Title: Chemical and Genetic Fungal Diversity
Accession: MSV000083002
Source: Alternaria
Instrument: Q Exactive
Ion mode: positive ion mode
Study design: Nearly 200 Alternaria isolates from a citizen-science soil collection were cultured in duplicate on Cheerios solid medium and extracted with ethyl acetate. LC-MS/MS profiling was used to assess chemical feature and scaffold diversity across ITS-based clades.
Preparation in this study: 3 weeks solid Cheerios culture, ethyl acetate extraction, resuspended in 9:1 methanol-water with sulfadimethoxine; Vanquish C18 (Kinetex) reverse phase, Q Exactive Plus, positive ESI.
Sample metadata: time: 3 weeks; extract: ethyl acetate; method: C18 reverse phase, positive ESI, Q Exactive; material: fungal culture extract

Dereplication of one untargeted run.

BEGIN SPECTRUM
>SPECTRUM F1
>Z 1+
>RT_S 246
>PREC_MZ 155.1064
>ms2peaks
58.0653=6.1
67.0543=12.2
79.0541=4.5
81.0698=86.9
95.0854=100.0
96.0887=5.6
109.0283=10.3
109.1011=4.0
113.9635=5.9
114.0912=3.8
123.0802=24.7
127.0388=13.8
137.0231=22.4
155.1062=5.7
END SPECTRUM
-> The ion is C9H15O2+.

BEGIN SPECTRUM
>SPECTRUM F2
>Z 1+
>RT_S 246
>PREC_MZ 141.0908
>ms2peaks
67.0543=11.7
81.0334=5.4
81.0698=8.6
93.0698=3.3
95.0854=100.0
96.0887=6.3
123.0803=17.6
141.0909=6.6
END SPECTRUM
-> The ion is C8H13O2+.

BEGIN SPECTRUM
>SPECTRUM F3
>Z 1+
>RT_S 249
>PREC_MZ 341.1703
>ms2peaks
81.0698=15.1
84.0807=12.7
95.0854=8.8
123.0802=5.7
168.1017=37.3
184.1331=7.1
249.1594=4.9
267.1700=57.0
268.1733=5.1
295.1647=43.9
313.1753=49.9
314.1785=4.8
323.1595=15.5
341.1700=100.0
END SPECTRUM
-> Ion C16H25N2O6+, likely [M+H]+ of C16H24N2O6; structure open.

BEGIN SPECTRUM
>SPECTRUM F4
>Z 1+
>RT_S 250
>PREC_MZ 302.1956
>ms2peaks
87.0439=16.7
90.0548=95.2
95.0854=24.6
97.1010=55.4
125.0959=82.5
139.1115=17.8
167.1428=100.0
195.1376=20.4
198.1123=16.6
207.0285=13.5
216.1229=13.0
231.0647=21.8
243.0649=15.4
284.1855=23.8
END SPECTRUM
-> Ion C15H28NO5+, likely [M+H]+ of C15H27NO5; structure open. Class: Carboxylic acids and derivatives.

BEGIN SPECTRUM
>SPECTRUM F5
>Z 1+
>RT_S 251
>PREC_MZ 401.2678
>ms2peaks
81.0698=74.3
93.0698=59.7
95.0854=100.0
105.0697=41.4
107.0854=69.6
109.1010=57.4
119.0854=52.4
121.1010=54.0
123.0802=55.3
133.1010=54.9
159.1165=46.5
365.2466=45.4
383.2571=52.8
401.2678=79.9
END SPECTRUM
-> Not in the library, but it fragments like terpestacin (CC1=CCC2(C)C(=O)C(=O)C(=C(C)CO)C2CCC(C)C(O)CCC(C)=CCC1) offset by -2.0157 = -H2. Ion C25H37O4+, neutral C25H36O4. Likely change: two fewer hydrogens (one more ring or double bond). The formula is firmer than the structure.

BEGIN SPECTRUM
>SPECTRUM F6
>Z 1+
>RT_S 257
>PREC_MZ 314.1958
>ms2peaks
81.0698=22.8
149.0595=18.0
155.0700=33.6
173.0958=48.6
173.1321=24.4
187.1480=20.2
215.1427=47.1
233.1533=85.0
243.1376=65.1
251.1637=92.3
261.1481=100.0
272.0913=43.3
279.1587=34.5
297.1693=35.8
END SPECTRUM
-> The ion is C16H28NO5+.

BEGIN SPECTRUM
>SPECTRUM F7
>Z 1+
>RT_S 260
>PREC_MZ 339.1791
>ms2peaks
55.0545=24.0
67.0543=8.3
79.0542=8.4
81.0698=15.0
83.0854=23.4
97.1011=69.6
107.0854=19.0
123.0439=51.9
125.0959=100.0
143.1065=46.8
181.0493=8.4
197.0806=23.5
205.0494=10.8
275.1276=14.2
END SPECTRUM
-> The ion is C18H27O6+.

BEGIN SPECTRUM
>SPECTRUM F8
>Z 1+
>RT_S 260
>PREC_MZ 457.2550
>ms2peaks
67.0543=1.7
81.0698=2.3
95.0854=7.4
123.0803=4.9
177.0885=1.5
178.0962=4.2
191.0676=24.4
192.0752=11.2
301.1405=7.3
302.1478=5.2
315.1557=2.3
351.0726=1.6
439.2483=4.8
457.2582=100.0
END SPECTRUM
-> Ion C25H38NaO6+, likely [M+Na]+ of C25H38O6; structure open.
